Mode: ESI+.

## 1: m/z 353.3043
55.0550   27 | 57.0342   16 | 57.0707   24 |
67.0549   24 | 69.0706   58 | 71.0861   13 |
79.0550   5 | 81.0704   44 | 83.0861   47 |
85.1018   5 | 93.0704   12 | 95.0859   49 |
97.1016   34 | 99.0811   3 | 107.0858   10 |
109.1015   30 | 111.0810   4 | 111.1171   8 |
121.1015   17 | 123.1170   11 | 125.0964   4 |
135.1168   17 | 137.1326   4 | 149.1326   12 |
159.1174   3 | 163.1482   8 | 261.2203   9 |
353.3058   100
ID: Ion formula C22H41O3+; adduct and structure open. Retention time: 17.7 min.
Peaks: m/z 55.0550 C4H7+; m/z 57.0342 C3H5O+; m/z 57.0707 C4H9+; m/z 67.0549 C5H7+; m/z 69.0706 C5H9+; m/z 71.0861 C5H11+; m/z 79.0550 C6H7+; m/z 81.0704 C6H9+; m/z 83.0861 C6H11+; m/z 85.1018 C6H13+; m/z 93.0704 C7H9+; m/z 95.0859 C7H11+; m/z 97.1016 C7H13+; m/z 99.0811 C6H11O+; m/z 107.0858 C8H11+; m/z 109.1015 C8H13+; m/z 111.0810 C7H11O+; m/z 111.1171 C8H15+; m/z 121.1015 C9H13+; m/z 123.1170 C9H15+; m/z 125.0964 C8H13O+; m/z 135.1168 C10H15+; m/z 137.1326 C10H17+; m/z 149.1326 C11H17+; m/z 159.1174 C12H15+; m/z 163.1482 C12H19+; m/z 353.3058 C22H41O3+ precursor

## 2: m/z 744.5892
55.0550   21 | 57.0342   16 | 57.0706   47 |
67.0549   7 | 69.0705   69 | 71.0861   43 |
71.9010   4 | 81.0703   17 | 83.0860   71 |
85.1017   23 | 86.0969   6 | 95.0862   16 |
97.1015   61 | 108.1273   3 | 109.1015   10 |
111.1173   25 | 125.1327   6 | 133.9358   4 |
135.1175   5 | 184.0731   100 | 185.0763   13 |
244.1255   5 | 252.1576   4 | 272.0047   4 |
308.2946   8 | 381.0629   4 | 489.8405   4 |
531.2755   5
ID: ether phosphatidylcholine; PC O-34:2; C42H82NO7P; [M+H]+. Retention time: 17.3 min.
Peaks: m/z 55.0550 C4H7+; m/z 57.0342 C3H5O+; m/z 57.0706 C4H9+; m/z 67.0549 C5H7+; m/z 69.0705 C5H9+; m/z 71.0861 C5H11+; m/z 81.0703 C6H9+; m/z 83.0860 C6H11+; m/z 85.1017 C6H13+; m/z 86.0969 C5H12N+; m/z 95.0862 C7H11+; m/z 97.1015 C7H13+; m/z 109.1015 C8H13+; m/z 111.1173 C8H15+; m/z 125.1327 C9H17+; m/z 135.1175 C10H15+; m/z 184.0731 C5H15NO4P+

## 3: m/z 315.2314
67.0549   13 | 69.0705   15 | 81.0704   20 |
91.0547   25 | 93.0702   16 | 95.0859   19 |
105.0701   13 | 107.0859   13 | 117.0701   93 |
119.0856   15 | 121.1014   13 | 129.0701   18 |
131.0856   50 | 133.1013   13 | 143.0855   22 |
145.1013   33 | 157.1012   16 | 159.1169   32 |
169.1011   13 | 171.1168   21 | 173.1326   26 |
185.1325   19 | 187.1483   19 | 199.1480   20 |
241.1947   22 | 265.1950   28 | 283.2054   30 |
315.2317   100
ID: Ion formula C21H31O2+; adduct and structure open. Retention time: 17.2 min.
Peaks: m/z 67.0549 C5H7+; m/z 69.0705 C5H9+; m/z 81.0704 C6H9+; m/z 91.0547 C7H7+; m/z 93.0702 C7H9+; m/z 95.0859 C7H11+; m/z 105.0701 C8H9+; m/z 107.0859 C8H11+; m/z 117.0701 C9H9+; m/z 119.0856 C9H11+; m/z 121.1014 C9H13+; m/z 129.0701 C10H9+; m/z 131.0856 C10H11+; m/z 133.1013 C10H13+; m/z 143.0855 C11H11+; m/z 145.1013 C11H13+; m/z 157.1012 C12H13+; m/z 159.1169 C12H15+; m/z 169.1011 C13H13+; m/z 171.1168 C13H15+; m/z 173.1326 C13H17+; m/z 185.1325 C14H17+; m/z 187.1483 C14H19+; m/z 199.1480 C15H19+; m/z 265.1950 C20H25+; m/z 315.2317 C21H31O2+ precursor

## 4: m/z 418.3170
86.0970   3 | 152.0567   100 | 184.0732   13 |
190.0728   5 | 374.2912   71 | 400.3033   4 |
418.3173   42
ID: Not annotated. Retention time: 17.9 min.

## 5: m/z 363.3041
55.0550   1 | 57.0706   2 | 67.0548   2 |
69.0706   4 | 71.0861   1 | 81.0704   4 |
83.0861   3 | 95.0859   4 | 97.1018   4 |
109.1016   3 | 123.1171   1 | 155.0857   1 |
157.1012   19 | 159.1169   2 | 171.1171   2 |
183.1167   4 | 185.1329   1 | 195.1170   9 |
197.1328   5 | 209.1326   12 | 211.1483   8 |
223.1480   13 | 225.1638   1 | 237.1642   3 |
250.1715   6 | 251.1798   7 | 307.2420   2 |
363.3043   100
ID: Ion formula C27H39+; adduct and structure open. Retention time: 17.5 min.
Peaks: m/z 55.0550 C4H7+; m/z 57.0706 C4H9+; m/z 67.0548 C5H7+; m/z 69.0706 C5H9+; m/z 71.0861 C5H11+; m/z 81.0704 C6H9+; m/z 83.0861 C6H11+; m/z 95.0859 C7H11+; m/z 97.1018 C7H13+; m/z 109.1016 C8H13+; m/z 123.1171 C9H15+; m/z 155.0857 C12H11+; m/z 157.1012 C12H13+; m/z 159.1169 C12H15+; m/z 171.1171 C13H15+; m/z 183.1167 C14H15+; m/z 185.1329 C14H17+; m/z 195.1170 C15H15+; m/z 197.1328 C15H17+; m/z 209.1326 C16H17+; m/z 211.1483 C16H19+; m/z 223.1480 C17H19+; m/z 225.1638 C17H21+; m/z 237.1642 C18H21+; m/z 250.1715 C19H22+•; m/z 251.1798 C19H23+; m/z 307.2420 C23H31+; m/z 363.3043 C27H39+ precursor

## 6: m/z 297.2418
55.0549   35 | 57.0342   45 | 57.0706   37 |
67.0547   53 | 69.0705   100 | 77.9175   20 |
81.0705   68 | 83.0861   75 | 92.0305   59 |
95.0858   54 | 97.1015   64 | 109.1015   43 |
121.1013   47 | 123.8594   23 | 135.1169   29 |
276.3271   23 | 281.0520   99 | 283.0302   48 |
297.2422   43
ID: Ion formula C18H33O3+; adduct and structure open. Retention time: 17.6 min.
Peaks: m/z 55.0549 C4H7+; m/z 57.0342 C3H5O+; m/z 57.0706 C4H9+; m/z 67.0547 C5H7+; m/z 69.0705 C5H9+; m/z 81.0705 C6H9+; m/z 83.0861 C6H11+; m/z 95.0858 C7H11+; m/z 97.1015 C7H13+; m/z 109.1015 C8H13+; m/z 121.1013 C9H13+; m/z 135.1169 C10H15+; m/z 297.2422 C18H33O3+ precursor

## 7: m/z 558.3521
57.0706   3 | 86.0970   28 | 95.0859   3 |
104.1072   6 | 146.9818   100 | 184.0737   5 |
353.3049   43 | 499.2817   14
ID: Ion C27H54NNaO7P+, likely [M+Na]+ of C27H54NO7P; structure open. Retention time: 17.5 min.
Peaks: m/z 86.0970 C5H12N+; m/z 104.1072 C5H14NO+; m/z 146.9818 C2H5NaO4P+; m/z 353.3049 C20H42NaO3+; m/z 499.2817 C24H45NaO7P+

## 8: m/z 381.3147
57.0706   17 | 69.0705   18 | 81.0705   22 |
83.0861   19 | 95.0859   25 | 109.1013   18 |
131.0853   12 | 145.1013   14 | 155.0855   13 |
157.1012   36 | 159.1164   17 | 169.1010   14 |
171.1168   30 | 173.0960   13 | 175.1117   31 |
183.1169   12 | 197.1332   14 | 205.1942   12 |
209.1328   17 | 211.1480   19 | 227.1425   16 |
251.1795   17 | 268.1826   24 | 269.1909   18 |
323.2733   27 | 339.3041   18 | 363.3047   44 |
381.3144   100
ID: Ion formula C27H41O+; adduct and structure open. Likely class: Steroids and steroid derivatives. Retention time: 17.5 min.
Peaks: m/z 57.0706 C4H9+; m/z 69.0705 C5H9+; m/z 81.0705 C6H9+; m/z 83.0861 C6H11+; m/z 95.0859 C7H11+; m/z 109.1013 C8H13+; m/z 131.0853 C10H11+; m/z 145.1013 C11H13+; m/z 155.0855 C12H11+; m/z 157.1012 C12H13+; m/z 159.1164 C12H15+; m/z 169.1010 C13H13+; m/z 171.1168 C13H15+; m/z 173.0960 C12H13O+; m/z 175.1117 C12H15O+; m/z 183.1169 C14H15+; m/z 197.1332 C15H17+; m/z 209.1328 C16H17+; m/z 211.1480 C16H19+; m/z 251.1795 C19H23+; m/z 268.1826 C19H24O+•; m/z 269.1909 C19H25O+; m/z 363.3047 C27H39+; m/z 381.3144 C27H41O+ precursor

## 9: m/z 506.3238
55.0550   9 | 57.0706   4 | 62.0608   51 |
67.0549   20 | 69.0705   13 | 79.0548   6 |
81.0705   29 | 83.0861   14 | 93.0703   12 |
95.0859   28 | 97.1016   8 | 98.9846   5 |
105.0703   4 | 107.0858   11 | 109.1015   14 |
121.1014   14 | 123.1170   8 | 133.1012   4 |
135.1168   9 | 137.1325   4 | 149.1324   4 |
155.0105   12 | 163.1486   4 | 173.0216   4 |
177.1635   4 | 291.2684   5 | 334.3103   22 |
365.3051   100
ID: LPE 20:2, C25H48NO7P, [M+H]+; lysophosphatidylethanolamine by its class-specific fragments. Retention time: 17.3 min.
Peaks: m/z 55.0550 C4H7+; m/z 62.0608 C2H8NO+; m/z 67.0549 C5H7+; m/z 69.0705 C5H9+; m/z 79.0548 C6H7+; m/z 81.0705 C6H9+; m/z 83.0861 C6H11+; m/z 93.0703 C7H9+; m/z 95.0859 C7H11+; m/z 97.1016 C7H13+; m/z 98.9846 H4O4P+; m/z 107.0858 C8H11+; m/z 109.1015 C8H13+; m/z 121.1014 C9H13+; m/z 123.1170 C9H15+; m/z 135.1168 C10H15+; m/z 137.1325 C10H17+; m/z 149.1324 C11H17+; m/z 155.0105 C3H8O5P+; m/z 173.0216 C3H10O6P+; m/z 177.1635 C13H21+; m/z 291.2684 C20H35O+; m/z 365.3051 C23H41O3+

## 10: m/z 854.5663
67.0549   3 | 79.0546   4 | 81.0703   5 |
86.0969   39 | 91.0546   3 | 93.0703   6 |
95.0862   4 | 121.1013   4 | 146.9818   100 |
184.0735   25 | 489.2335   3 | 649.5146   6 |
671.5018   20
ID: Ion C48H82NNaO8P+, likely [M+Na]+ of C48H82NO8P; structure open. Retention time: 17.6 min.
Peaks: m/z 81.0703 C6H9+; m/z 86.0969 C5H12N+; m/z 93.0703 C7H9+; m/z 121.1013 C9H13+; m/z 146.9818 C2H5NaO4P+

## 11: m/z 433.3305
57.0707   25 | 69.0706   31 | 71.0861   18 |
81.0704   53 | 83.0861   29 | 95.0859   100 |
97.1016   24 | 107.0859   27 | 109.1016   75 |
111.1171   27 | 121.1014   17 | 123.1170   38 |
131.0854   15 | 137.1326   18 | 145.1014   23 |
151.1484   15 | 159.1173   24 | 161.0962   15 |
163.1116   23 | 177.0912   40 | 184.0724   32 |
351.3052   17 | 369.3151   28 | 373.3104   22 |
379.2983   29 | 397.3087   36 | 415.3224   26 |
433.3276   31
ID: Formula only (level 4): ion C27H45O4+; adduct uncertain. Retention time: 17.7 min.
Peaks: m/z 57.0707 C4H9+; m/z 69.0706 C5H9+; m/z 71.0861 C5H11+; m/z 81.0704 C6H9+; m/z 83.0861 C6H11+; m/z 95.0859 C7H11+; m/z 97.1016 C7H13+; m/z 107.0859 C8H11+; m/z 109.1016 C8H13+; m/z 111.1171 C8H15+; m/z 121.1014 C9H13+; m/z 123.1170 C9H15+; m/z 131.0854 C10H11+; m/z 137.1326 C10H17+; m/z 145.1014 C11H13+; m/z 151.1484 C11H19+; m/z 159.1173 C12H15+; m/z 161.0962 C11H13O+; m/z 163.1116 C11H15O+; m/z 177.0912 C11H13O2+; m/z 351.3052 C26H39+; m/z 373.3104 C25H41O2+; m/z 415.3224 C27H43O3+; m/z 433.3276 C27H45O4+ precursor

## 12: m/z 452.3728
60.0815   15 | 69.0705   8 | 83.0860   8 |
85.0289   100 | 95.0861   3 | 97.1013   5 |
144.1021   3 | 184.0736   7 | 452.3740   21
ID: Ion formula C27H50NO4+; adduct and structure open. Retention time: 17.3 min.
Peaks: m/z 60.0815 C3H10N+; m/z 69.0705 C5H9+; m/z 83.0860 C6H11+; m/z 85.0289 C4H5O2+; m/z 97.1013 C7H13+; m/z 452.3740 C27H50NO4+ precursor

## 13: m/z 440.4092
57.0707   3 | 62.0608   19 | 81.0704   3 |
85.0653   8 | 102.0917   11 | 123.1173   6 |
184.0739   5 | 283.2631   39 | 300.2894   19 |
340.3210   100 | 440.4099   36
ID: Ion C27H54NO3+, likely [M+H]+ of C27H53NO3; structure open. Retention time: 17.3 min.
Candidates for C27H53NO3 [M+H]+, with the chance of each: CCCCCCCCCCCCCCCC(=O)OCCN1C(C)(C)CC(O)CC1(C)C (in silico): 20%; not listed: 80%
Peaks: m/z 62.0608 C2H8NO+; m/z 85.0653 C5H9O+; m/z 102.0917 C5H12NO+; m/z 123.1173 C9H15+; m/z 340.3210 C21H42NO2+; m/z 440.4099 C27H54NO3+ precursor

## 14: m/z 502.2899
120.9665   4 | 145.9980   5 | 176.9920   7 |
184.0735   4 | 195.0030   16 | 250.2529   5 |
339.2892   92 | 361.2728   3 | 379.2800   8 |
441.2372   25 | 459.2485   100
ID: [M+Na]+ of LPE 18:1, C23H46NO7P; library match, given at the level the spectrum supports. Double-bond position and branching are not determined. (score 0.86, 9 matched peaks). Retention time: 17.7 min.
Peaks: m/z 145.9980 C2H6NNaO3P+; m/z 176.9920 C3H7NaO5P+; m/z 195.0030 C3H9NaO6P+; m/z 339.2892 C19H40NaO3+; m/z 361.2728 C21H38NaO3+; m/z 459.2485 C21H41NaO7P+

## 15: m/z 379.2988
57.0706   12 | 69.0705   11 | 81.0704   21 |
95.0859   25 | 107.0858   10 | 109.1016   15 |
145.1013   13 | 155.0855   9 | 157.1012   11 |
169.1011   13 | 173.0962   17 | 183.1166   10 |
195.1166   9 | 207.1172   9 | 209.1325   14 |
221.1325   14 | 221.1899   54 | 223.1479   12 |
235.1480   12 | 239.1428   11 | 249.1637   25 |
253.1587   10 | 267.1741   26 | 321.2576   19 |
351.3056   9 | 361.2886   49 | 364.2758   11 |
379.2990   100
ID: Ion formula C27H39O+; adduct and structure open. Retention time: 17.7 min.
Peaks: m/z 57.0706 C4H9+; m/z 69.0705 C5H9+; m/z 81.0704 C6H9+; m/z 95.0859 C7H11+; m/z 107.0858 C8H11+; m/z 109.1016 C8H13+; m/z 145.1013 C11H13+; m/z 155.0855 C12H11+; m/z 157.1012 C12H13+; m/z 169.1011 C13H13+; m/z 173.0962 C12H13O+; m/z 183.1166 C14H15+; m/z 195.1166 C15H15+; m/z 207.1172 C16H15+; m/z 209.1325 C16H17+; m/z 221.1325 C17H17+; m/z 221.1899 C15H25O+; m/z 235.1480 C18H19+; m/z 249.1637 C19H21+; m/z 253.1587 C18H21O+; m/z 351.3056 C26H39+; m/z 379.2990 C27H39O+ precursor

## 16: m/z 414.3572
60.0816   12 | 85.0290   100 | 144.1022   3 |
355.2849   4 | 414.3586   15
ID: Level 3: CAR 17:0 | C24H47NO4 | [M+H]+. Retention time: 17.3 min.
Peaks: m/z 60.0816 C3H10N+; m/z 85.0290 C4H5O2+; m/z 355.2849 C21H39O4+; m/z 414.3586 C24H48NO4+ precursor

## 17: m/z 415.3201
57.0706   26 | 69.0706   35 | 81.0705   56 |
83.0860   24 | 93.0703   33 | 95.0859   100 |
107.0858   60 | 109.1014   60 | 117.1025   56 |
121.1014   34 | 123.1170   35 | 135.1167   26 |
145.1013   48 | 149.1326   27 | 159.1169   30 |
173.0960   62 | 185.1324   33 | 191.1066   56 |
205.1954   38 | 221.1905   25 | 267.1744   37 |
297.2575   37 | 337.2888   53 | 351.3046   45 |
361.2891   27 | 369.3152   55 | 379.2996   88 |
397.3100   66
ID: Ion formula C27H43O3+; adduct and structure open. May be an in-source fragment of scan 11. Retention time: 17.6 min.
Peaks: m/z 57.0706 C4H9+; m/z 69.0706 C5H9+; m/z 81.0705 C6H9+; m/z 83.0860 C6H11+; m/z 93.0703 C7H9+; m/z 95.0859 C7H11+; m/z 107.0858 C8H11+; m/z 109.1014 C8H13+; m/z 121.1014 C9H13+; m/z 123.1170 C9H15+; m/z 135.1167 C10H15+; m/z 145.1013 C11H13+; m/z 149.1326 C11H17+; m/z 159.1169 C12H15+; m/z 173.0960 C12H13O+; m/z 185.1324 C14H17+; m/z 191.1066 C12H15O2+; m/z 205.1954 C15H25+; m/z 221.1905 C15H25O+; m/z 361.2891 C27H37+; m/z 369.3152 C26H41O+; m/z 379.2996 C27H39O+

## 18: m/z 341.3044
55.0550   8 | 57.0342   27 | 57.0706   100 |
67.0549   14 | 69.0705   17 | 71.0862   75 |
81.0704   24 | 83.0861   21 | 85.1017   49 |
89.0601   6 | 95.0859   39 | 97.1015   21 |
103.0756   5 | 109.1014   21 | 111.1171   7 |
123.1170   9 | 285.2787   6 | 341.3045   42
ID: Ion formula C21H41O3+; adduct and structure open. Possibly formed in the source. Retention time: 17.7 min.
Peaks: m/z 55.0550 C4H7+; m/z 57.0342 C3H5O+; m/z 57.0706 C4H9+; m/z 67.0549 C5H7+; m/z 69.0705 C5H9+; m/z 71.0862 C5H11+; m/z 81.0704 C6H9+; m/z 83.0861 C6H11+; m/z 85.1017 C6H13+; m/z 95.0859 C7H11+; m/z 97.1015 C7H13+; m/z 103.0756 C5H11O2+; m/z 109.1014 C8H13+; m/z 111.1171 C8H15+; m/z 123.1170 C9H15+; m/z 341.3045 C21H41O3+ precursor

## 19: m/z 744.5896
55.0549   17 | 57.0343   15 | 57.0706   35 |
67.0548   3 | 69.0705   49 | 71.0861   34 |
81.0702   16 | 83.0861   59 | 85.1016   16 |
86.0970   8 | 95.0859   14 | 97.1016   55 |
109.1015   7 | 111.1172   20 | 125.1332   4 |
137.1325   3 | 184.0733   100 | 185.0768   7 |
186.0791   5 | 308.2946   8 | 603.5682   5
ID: Ion formula C42H83NO7P+; adduct and structure open. Likely class: Glycerophospholipids. Retention time: 17.8 min.
Peaks: m/z 55.0549 C4H7+; m/z 57.0343 C3H5O+; m/z 57.0706 C4H9+; m/z 69.0705 C5H9+; m/z 71.0861 C5H11+; m/z 81.0702 C6H9+; m/z 83.0861 C6H11+; m/z 85.1016 C6H13+; m/z 86.0970 C5H12N+; m/z 95.0859 C7H11+; m/z 97.1016 C7H13+; m/z 109.1015 C8H13+; m/z 111.1172 C8H15+; m/z 125.1332 C9H17+; m/z 184.0733 C5H15NO4P+

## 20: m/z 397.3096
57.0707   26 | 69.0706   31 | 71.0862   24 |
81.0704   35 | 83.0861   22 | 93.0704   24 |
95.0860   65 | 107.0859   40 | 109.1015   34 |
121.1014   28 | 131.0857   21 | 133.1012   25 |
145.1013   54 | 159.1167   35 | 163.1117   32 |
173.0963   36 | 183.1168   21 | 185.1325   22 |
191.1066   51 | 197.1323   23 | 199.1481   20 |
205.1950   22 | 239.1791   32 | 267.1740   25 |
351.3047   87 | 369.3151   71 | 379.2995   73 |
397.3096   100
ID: Ion formula C27H41O2+; adduct and structure open. Possibly an in-source product of scan 17. Retention time: 17.6 min.
Peaks: m/z 57.0707 C4H9+; m/z 69.0706 C5H9+; m/z 71.0862 C5H11+; m/z 81.0704 C6H9+; m/z 83.0861 C6H11+; m/z 93.0704 C7H9+; m/z 95.0860 C7H11+; m/z 107.0859 C8H11+; m/z 109.1015 C8H13+; m/z 121.1014 C9H13+; m/z 131.0857 C10H11+; m/z 133.1012 C10H13+; m/z 145.1013 C11H13+; m/z 159.1167 C12H15+; m/z 163.1117 C11H15O+; m/z 173.0963 C12H13O+; m/z 183.1168 C14H15+; m/z 185.1325 C14H17+; m/z 191.1066 C12H15O2+; m/z 197.1323 C15H17+; m/z 199.1481 C15H19+; m/z 205.1950 C15H25+; m/z 351.3047 C26H39+; m/z 379.2995 C27H39O+; m/z 397.3096 C27H41O2+ precursor

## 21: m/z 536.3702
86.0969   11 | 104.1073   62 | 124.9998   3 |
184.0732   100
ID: LPC 19:1, C27H54NO7P, [M+H]+; lysophosphatidylcholine by its class-specific fragments. The chain is known only by its carbons and double bonds. Retention time: 17.7 min.
Peaks: m/z 86.0969 C5H12N+; m/z 104.1073 C5H14NO+; m/z 184.0732 C5H15NO4P+

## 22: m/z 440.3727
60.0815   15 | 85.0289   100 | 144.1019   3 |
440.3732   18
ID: [M+H]+ of CAR 19:1, C26H49NO4 (rule-based lipid annotation). The chain is known only by its carbons and double bonds. Retention time: 17.8 min.
Peaks: m/z 60.0815 C3H10N+; m/z 85.0289 C4H5O2+; m/z 440.3732 C26H50NO4+ precursor

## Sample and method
Organism: Caenorhabditis elegans
Acquired on: Q Exactive HF
Preparation in this study: Methanol extraction of lyophilized worm pellets or spent medium; Vanquish UHPLC, Hypersil GOLD C18, water-acetonitrile with 0.1% formic acid; Q Exactive HF, positive mode, MS2 acquisition.
Sample: method: MS2 acquisition: top5; genotype: wild type (N2); material: worm body (endo-metabolome)
Dataset: Modular metabolite assembly in C. elegans depends on carboxylesterases and formation of lysosome-related organelles
Accession: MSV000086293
